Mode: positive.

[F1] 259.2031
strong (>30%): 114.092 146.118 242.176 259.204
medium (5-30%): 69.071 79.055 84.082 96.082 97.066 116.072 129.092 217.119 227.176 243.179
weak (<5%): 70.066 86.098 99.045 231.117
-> Ion C13H27N2O3+, likely [M+H]+ of C13H26N2O3; structure open. Estimated probability 0.96. Retention time: 3.5 min.
Annotated peaks: 259.204 precursor; 242.176 C13H24NO3+; 227.176 C12H23N2O2+; 146.118 C7H16NO2+; 129.092 C7H13O2+; 116.072 C5H10NO2+; 114.092 C6H12NO+; 99.045 C5H7O2+; 97.066 C6H9O+; 96.082 C6H10N+; 86.098 C5H12N+; 84.082 C5H10N+; 79.055 C6H7+; 70.066 C4H8N+; 69.071 C5H9+
Chance of each structure for C13H26N2O3 [M+H]+: methyl 6-(6-aminohexanoylamino)hexanoate, COC(=O)CCCCCNC(=O)CCCCCN (in silico), p=14%; none of these, p=86%

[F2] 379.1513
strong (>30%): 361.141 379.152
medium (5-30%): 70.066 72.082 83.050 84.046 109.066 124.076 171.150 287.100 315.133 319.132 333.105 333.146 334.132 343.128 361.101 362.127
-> The ion is C18H23N2O7+. Estimated probability 0.91. Retention time: 3.4 min.
Annotated peaks: 379.152 precursor; 362.127 C18H20NO7+; 361.141 C18H21N2O6+; 334.132 C17H20NO6+; 333.146 C17H21N2O5+; 319.132 C16H19N2O5+; 315.133 C14H21NO7+•; 124.076 C7H10NO+; 109.066 C7H9O+; 84.046 C4H6NO+; 83.050 C5H7O+; 72.082 C4H10N+; 70.066 C4H8N+

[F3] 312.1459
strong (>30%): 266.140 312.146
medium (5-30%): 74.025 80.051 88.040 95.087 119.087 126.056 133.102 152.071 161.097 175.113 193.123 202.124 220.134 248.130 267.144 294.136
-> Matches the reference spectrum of 3-Pyrrolidineacetic acid, 2-carboxy-4-[(1Z,3E,5R)-5-carboxy-1-methyl-1,3-hexadien-1-yl]-, (2S,3S,4S)-. Formula C15H21NO6, ion [M+H]+, structure CC(=CC=CC(C)C(=O)O)C1CNC(C(=O)O)C1CC(=O)O. Regioisomers cannot be ruled out by MS2. Compound class: Organic acids and derivatives / Carboxylic acids and derivatives. Retention time: 3.6 min.
Annotated peaks: 312.146 precursor; 294.136 C15H20NO5+; 266.140 C14H20NO4+; 248.130 C14H18NO3+; 220.134 C13H18NO2+; 202.124 C13H16NO+; 193.123 C12H17O2+; 175.113 C12H15O+; 161.097 C11H13O+; 152.071 C8H10NO2+; 126.056 C6H8NO2+; 119.087 C9H11+; 95.087 C7H11+; 88.040 C3H6NO2+; 80.051 C5H6N+; 74.025 C2H4NO2+

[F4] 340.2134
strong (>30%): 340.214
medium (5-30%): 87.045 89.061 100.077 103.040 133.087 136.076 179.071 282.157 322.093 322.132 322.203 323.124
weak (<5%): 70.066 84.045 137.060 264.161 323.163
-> The ion is C18H30NO5+. Estimated probability 0.91. Retention time: 3.6 min.
Annotated peaks: 340.214 precursor; 322.203 C18H28NO4+; 264.161 C15H22NO3+; 179.071 C10H11O3+; 137.060 C8H9O2+; 136.076 C8H10NO+; 103.040 C4H7O3+; 100.077 C5H10NO+; 87.045 C4H7O2+; 84.045 C4H6NO+; 70.066 C4H8N+

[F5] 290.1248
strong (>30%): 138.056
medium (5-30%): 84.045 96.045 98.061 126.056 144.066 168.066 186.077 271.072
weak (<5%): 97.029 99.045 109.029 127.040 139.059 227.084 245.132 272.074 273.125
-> The ion is C12H20NO7+. Likely class: Organooxygen compounds. Estimated probability 1.00. Retention time: 3.4 min.
Annotated peaks: 186.077 C8H12NO4+; 168.066 C8H10NO3+; 144.066 C6H10NO3+; 138.056 C7H8NO2+; 126.056 C6H8NO2+; 98.061 C5H8NO+; 96.045 C5H6NO+; 84.045 C4H6NO+
Chance of each structure for C12H19NO7 [M+H]+: C=C(C)C(=O)OC1OC(CO)C(O)C(O)C1NC(C)=O, p=13%; CC(=O)N(C(=O)C1CC1)C1C(O)OC(CO)C(O)C1O (in silico), p=4%; C=C(C)C(=O)OCC1OC(O)C(NC(C)=O)C(O)C1O, p=3%; none of these, p=80%

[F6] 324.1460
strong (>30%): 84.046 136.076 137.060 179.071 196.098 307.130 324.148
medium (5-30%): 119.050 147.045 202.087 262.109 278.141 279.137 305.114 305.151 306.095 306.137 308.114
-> Ion C16H22NO6+, likely [M+H]+ of C16H21NO6; structure open. Likely class: Carboxylic acids and derivatives. Estimated probability 0.97. Retention time: 3.5 min.
Annotated peaks: 324.148 precursor; 308.114 C15H18NO6+; 306.137 C16H20NO5+; 278.141 C15H20NO4+; 262.109 C14H16NO4+; 202.087 C12H12NO2+; 196.098 C10H14NO3+; 179.071 C10H11O3+; 147.045 C9H7O2+; 137.060 C8H9O2+; 136.076 C8H10NO+; 119.050 C8H7O+; 84.046 C4H6NO+

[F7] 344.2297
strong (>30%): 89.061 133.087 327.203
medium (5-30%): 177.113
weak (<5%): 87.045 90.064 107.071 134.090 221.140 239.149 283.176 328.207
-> Best structure, with high confidence: heptaethylene glycol, OCCOCCOCCOCCOCCOCCOCCO (C14H30O8, [M+NH4]+). Estimated probability 0.96. Retention time: 3.5 min.
Annotated peaks: 327.203 C14H31O8+; 177.113 C8H17O4+ (piece *CCOCCOCCOCCO); 89.061 C4H9O2+ (piece *CCOCCO)
Chance of each structure for C14H30O8 [M+NH4]+: heptaethylene glycol, OCCOCCOCCOCCOCCOCCOCCO, p=96%; none of these, p=4%

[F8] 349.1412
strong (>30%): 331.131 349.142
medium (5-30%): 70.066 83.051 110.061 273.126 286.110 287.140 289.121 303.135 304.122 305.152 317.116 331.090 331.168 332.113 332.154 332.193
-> The ion is C17H21N2O6+. Estimated probability 0.97. Retention time: 3.5 min.
Annotated peaks: 349.142 precursor; 332.113 C17H18NO6+; 331.131 C17H19N2O5+; 317.116 C16H17N2O5+; 305.152 C16H21N2O4+; 303.135 C16H19N2O4+; 289.121 C15H17N2O4+; 287.140 C16H19N2O3+; 286.110 C16H16NO4+; 273.126 C15H17N2O3+; 110.061 C6H8NO+; 83.051 C5H7O+; 70.066 C4H8N+

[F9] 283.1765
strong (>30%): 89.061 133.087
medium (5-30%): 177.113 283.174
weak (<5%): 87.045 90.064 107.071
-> Putatively Hexaethylene glycol (C12H26O7, [M+H]+): OCCOCCOCCOCCOCCOCCO. (Organic oxygen compounds / Organooxygen compounds). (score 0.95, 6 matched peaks). Retention time: 3.3 min.
Annotated peaks: 283.174 precursor; 177.113 C8H17O4+ (piece *CCOCCOCCOCCO); 89.061 C4H9O2+ (piece *CCOCCO); 87.045 C4H7O2+

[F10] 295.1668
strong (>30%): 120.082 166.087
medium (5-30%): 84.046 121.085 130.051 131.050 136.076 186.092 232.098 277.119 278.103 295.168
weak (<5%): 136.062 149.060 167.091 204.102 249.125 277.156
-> Ion C15H23N2O4+, likely [M+H]+ of C15H22N2O4; structure open. Likely class: Carboxylic acids and derivatives. Estimated probability 0.73. Retention time: 3.6 min.
Annotated peaks: 295.168 precursor; 277.156 C15H21N2O3+; 232.098 C13H14NO3+; 186.092 C12H12NO+; 166.087 C9H12NO2+; 149.060 C9H9O2+; 136.076 C8H10NO+; 131.050 C9H7O+; 130.051 C5H8NO3+; 120.082 C8H10N+; 84.046 C4H6NO+

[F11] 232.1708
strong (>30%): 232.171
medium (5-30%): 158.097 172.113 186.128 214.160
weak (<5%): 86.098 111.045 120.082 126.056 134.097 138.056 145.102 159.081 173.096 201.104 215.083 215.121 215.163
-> Ion C15H22NO+, likely [M+H]+ of C15H21NO; structure open. Estimated probability 0.78. Retention time: 3.6 min.
Annotated peaks: 232.171 precursor; 214.160 C15H20N+; 186.128 C13H16N+; 172.113 C12H14N+; 159.081 C11H11O+; 158.097 C11H12N+; 145.102 C11H13+; 134.097 C9H12N+; 120.082 C8H10N+; 86.098 C5H12N+

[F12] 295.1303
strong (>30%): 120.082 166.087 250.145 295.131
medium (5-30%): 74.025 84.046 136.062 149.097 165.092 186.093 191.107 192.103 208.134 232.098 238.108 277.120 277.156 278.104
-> The ion is C14H19N2O5+. Likely class: Carboxylic acids and derivatives. Estimated probability 1.00. Retention time: 3.6 min.
Annotated peaks: 295.131 precursor; 278.104 C14H16NO5+; 277.120 C14H17N2O4+; 238.108 C12H16NO4+; 232.098 C13H14NO3+; 208.134 C12H18NO2+; 192.103 C11H14NO2+; 191.107 C12H15O2+; 186.093 C12H12NO+; 166.087 C9H12NO2+; 165.092 C10H13O2+; 149.097 C10H13O+; 120.082 C8H10N+; 84.046 C4H6NO+; 74.025 C2H4NO2+

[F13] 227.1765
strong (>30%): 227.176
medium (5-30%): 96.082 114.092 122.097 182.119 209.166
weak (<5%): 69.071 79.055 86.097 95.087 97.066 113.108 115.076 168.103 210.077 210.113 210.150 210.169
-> The ion is C12H23N2O2+. Estimated probability 0.99. Retention time: 3.3 min.
Annotated peaks: 227.176 precursor; 210.150 C12H20NO2+; 209.166 C12H21N2O+; 182.119 C10H16NO2+; 122.097 C8H12N+; 115.076 C6H11O2+; 114.092 C6H12NO+; 113.108 C6H13N2+; 97.066 C6H9O+; 96.082 C6H10N+; 95.087 C7H11+; 79.055 C6H7+; 69.071 C5H9+

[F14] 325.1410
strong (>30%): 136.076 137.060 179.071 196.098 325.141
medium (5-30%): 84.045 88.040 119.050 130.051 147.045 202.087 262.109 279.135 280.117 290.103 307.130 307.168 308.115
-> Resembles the [M+H]+ spectrum of Glutamyltyrosine (NC(CCC(=O)NC(Cc1ccc(O)cc1)C(=O)O)C(=O)O, m/z 311.1238); the precursor differs by +CH2. (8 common, 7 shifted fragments) Ion C15H21N2O6+, neutral C15H20N2O6. The link is tentative. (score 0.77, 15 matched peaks). Retention time: 3.4 min.
Annotated peaks: 325.141 precursor; 308.115 C15H18NO6+; 307.130 C15H19N2O5+; 262.109 C14H16NO4+; 202.087 C12H12NO2+; 196.098 C10H14NO3+; 179.071 C10H11O3+; 147.045 C9H7O2+; 137.060 C8H9O2+; 136.076 C8H10NO+; 130.051 C5H8NO3+; 119.050 C8H7O+; 84.045 C4H6NO+

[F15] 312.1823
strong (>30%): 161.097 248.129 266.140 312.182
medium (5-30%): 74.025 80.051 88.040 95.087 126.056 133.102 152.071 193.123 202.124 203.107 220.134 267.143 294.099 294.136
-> The ion is C16H26NO5+. Estimated probability 0.99. Retention time: 3.5 min.
Annotated peaks: 312.182 precursor; 266.140 C14H20NO4+; 248.129 C14H18NO3+; 220.134 C13H18NO2+; 203.107 C13H15O2+; 202.124 C13H16NO+; 193.123 C12H17O2+; 161.097 C11H13O+; 152.071 C8H10NO2+; 126.056 C6H8NO2+; 95.087 C7H11+; 88.040 C3H6NO2+; 80.051 C5H6N+; 74.025 C2H4NO2+

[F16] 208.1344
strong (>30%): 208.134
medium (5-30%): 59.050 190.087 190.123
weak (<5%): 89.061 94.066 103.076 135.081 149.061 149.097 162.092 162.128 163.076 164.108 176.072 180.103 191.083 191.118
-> The ion is C12H18NO2+. Estimated probability 1.00. Retention time: 3.4 min.
Annotated peaks: 208.134 precursor; 190.123 C12H16NO+; 180.103 C10H14NO2+; 164.108 C10H14NO+; 163.076 C10H11O2+; 162.128 C11H16N+; 162.092 C10H12NO+; 149.097 C10H13O+; 149.061 C9H9O2+; 103.076 C5H11O2+; 94.066 C6H8N+; 59.050 C3H7O+

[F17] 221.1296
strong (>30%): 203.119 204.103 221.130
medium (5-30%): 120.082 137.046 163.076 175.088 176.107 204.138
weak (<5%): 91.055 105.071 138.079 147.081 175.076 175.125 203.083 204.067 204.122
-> Ion C12H17N2O2+, likely [M+H]+ of C12H16N2O2; structure open. Estimated probability 0.83. Retention time: 3.4 min.
Annotated peaks: 221.130 precursor; 204.103 C12H14NO2+; 203.119 C12H15N2O+; 176.107 C11H14NO+; 175.125 C11H15N2+; 175.088 C10H11N2O+; 175.076 C11H11O2+; 163.076 C10H11O2+; 147.081 C10H11O+; 120.082 C8H10N+; 105.071 C8H9+; 91.055 C7H7+

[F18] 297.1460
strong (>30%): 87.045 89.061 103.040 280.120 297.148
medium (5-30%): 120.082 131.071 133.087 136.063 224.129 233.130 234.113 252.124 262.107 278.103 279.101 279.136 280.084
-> Ion C14H21N2O5+, likely [M+NH4]+ of C14H17NO5; structure open. Estimated probability 0.70. Retention time: 3.4 min.
Annotated peaks: 297.148 precursor; 280.120 C14H18NO5+; 279.136 C14H19N2O4+; 262.107 C14H16NO4+; 252.124 C13H18NO4+; 234.113 C13H16NO3+; 233.130 C13H17N2O2+; 224.129 C12H18NO3+; 131.071 C6H11O3+; 120.082 C8H10N+; 103.040 C4H7O3+; 89.061 C4H9O2+; 87.045 C4H7O2+

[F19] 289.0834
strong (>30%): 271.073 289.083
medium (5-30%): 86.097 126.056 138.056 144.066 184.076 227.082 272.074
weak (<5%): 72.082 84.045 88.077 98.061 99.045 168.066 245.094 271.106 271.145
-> The ion is C14H13N2O5+. Estimated probability 0.99. Retention time: 3.3 min.
Annotated peaks: 289.083 precursor; 271.073 C14H11N2O4+; 227.082 C13H11N2O2+; 184.076 C12H10NO+; 168.066 C8H10NO3+; 138.056 C7H8NO2+; 126.056 C6H8NO2+; 99.045 C5H7O2+; 98.061 C5H8NO+

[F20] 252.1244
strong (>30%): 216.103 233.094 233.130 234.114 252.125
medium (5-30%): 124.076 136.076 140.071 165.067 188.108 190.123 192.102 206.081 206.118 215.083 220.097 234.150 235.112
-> The ion is C13H18NO4+. Estimated probability 0.99. Retention time: 3.3 min.
Annotated peaks: 252.125 precursor; 234.114 C13H16NO3+; 220.097 C12H14NO3+; 216.103 C13H14NO2+; 206.118 C12H16NO2+; 206.081 C11H12NO3+; 192.102 C11H14NO2+; 190.123 C12H16NO+; 188.108 C12H14NO+; 140.071 C7H10NO2+; 136.076 C8H10NO+; 124.076 C7H10NO+

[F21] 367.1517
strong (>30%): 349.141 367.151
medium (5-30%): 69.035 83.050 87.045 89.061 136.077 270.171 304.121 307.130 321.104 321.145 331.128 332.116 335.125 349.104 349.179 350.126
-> Ion formula probably C17H23N2O7+. Estimated probability 0.79. Retention time: 3.6 min.
Annotated peaks: 367.151 precursor; 350.126 C17H20NO7+; 349.141 C17H21N2O6+; 335.125 C16H19N2O6+; 332.116 C17H18NO6+; 321.145 C16H21N2O5+; 307.130 C15H19N2O5+; 304.121 C16H18NO5+; 136.077 C8H10NO+; 89.061 C4H9O2+; 87.045 C4H7O2+; 83.050 C5H7O+; 69.035 C4H5O+

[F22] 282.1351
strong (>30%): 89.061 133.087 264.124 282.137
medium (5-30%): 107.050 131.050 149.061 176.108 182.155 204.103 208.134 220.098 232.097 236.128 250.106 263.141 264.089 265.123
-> Ion C14H20NO5+, likely [M+H]+ of C14H19NO5; structure open. Estimated probability 0.97. Retention time: 3.4 min.
Annotated peaks: 282.137 precursor; 264.124 C14H18NO4+; 236.128 C13H18NO3+; 232.097 C13H14NO3+; 220.098 C12H14NO3+; 208.134 C12H18NO2+; 204.103 C12H14NO2+; 182.155 C11H20NO+; 176.108 C11H14NO+; 149.061 C9H9O2+; 131.050 C9H7O+; 107.050 C7H7O+; 89.061 C4H9O2+

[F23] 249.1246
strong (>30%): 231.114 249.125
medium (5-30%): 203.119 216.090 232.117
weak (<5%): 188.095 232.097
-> The ion is C13H17N2O3+. Estimated probability 1.00. Retention time: 3.4 min.
Annotated peaks: 249.125 precursor; 231.114 C13H15N2O2+; 203.119 C12H15N2O+

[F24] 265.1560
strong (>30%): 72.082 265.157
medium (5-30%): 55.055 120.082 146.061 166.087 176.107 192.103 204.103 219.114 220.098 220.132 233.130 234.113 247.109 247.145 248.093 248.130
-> The ion is C14H21N2O3+. Likely class: Carboxylic acids and derivatives. Estimated probability 1.00. Retention time: 3.6 min.
Annotated peaks: 265.157 precursor; 248.130 C14H18NO3+; 247.145 C14H19N2O2+; 234.113 C13H16NO3+; 233.130 C13H17N2O2+; 220.098 C12H14NO3+; 219.114 C12H15N2O2+; 204.103 C12H14NO2+; 192.103 C11H14NO2+; 176.107 C11H14NO+; 166.087 C9H12NO2+; 146.061 C9H8NO+; 120.082 C8H10N+; 72.082 C4H10N+; 55.055 C4H7+

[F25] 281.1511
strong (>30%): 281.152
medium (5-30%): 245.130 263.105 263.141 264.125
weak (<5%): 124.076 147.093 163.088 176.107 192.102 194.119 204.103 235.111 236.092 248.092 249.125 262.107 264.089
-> Ion formula probably C14H21N2O4+. Estimated probability 0.86. Retention time: 3.3 min.
Annotated peaks: 281.152 precursor; 264.125 C14H18NO4+; 263.141 C14H19N2O3+; 249.125 C13H17N2O3+; 245.130 C14H17N2O2+; 236.092 C12H14NO4+; 204.103 C12H14NO2+; 194.119 C11H16NO2+; 192.102 C11H14NO2+; 176.107 C11H14NO+; 163.088 C9H11N2O+; 147.093 C9H11N2+; 124.076 C7H10NO+

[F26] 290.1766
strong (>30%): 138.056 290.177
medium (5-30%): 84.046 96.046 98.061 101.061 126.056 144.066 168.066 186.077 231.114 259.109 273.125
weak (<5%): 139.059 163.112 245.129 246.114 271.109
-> The ion is C17H24NO3+. Estimated probability 0.97. Retention time: 3.5 min.
Annotated peaks: 290.177 precursor; 246.114 C14H16NO3+; 168.066 C8H10NO3+; 163.112 C11H15O+; 144.066 C6H10NO3+; 138.056 C7H8NO2+; 126.056 C6H8NO2+; 101.061 C5H9O2+; 98.061 C5H8NO+; 96.046 C5H6NO+; 84.046 C4H6NO+

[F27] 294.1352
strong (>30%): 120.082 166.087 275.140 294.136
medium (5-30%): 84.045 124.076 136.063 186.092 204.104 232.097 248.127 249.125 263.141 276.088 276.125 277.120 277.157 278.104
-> Ion C15H20NO5+, likely [M+H]+ of C15H19NO5; structure open. Likely class: Carboxylic acids and derivatives. Estimated probability 0.92. Retention time: 3.6 min.
Annotated peaks: 294.136 precursor; 278.104 C14H16NO5+; 276.125 C15H18NO4+; 232.097 C13H14NO3+; 204.104 C12H14NO2+; 186.092 C12H12NO+; 166.087 C9H12NO2+; 124.076 C7H10NO+; 120.082 C8H10N+; 84.045 C4H6NO+
Chance of each structure for C15H19NO5 [M+H]+: 6-[(1-carboxy-2-phenylethyl)amino]-6-oxohexanoic acid, O=C(O)CCCCC(=O)NC(Cc1ccccc1)C(=O)O (in silico), p=11%; none of these, p=89%

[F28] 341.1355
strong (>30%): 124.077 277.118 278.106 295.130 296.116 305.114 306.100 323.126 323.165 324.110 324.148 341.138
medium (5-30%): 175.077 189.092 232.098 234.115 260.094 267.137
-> The ion is C15H21N2O7+. Estimated probability 0.99. Retention time: 3.3 min.
Annotated peaks: 341.138 precursor; 324.110 C15H18NO7+; 323.126 C15H19N2O6+; 306.100 C15H16NO6+; 305.114 C15H17N2O5+; 296.116 C14H18NO6+; 295.130 C14H19N2O5+; 267.137 C13H19N2O4+; 260.094 C14H14NO4+; 234.115 C13H16NO3+; 232.098 C13H14NO3+; 189.092 C12H13O2+; 175.077 C11H11O2+; 124.077 C7H10NO+

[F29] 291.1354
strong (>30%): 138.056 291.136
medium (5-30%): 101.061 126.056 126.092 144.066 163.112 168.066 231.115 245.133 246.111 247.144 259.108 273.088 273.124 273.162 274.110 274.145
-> The ion is C15H19N2O4+. Estimated probability 0.99. Retention time: 3.6 min.
Annotated peaks: 291.136 precursor; 274.110 C15H16NO4+; 273.124 C15H17N2O3+; 259.108 C14H15N2O3+; 247.144 C14H19N2O2+; 231.115 C13H15N2O2+; 168.066 C8H10NO3+; 163.112 C11H15O+; 144.066 C6H10NO3+; 138.056 C7H8NO2+; 126.092 C7H12NO+; 126.056 C6H8NO2+; 101.061 C5H9O2+

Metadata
Listed for the study as a whole: Synechococcus, environmental samples
Instrument: Q Exactive
Sample metadata: method: Pos mode, MS2
Study: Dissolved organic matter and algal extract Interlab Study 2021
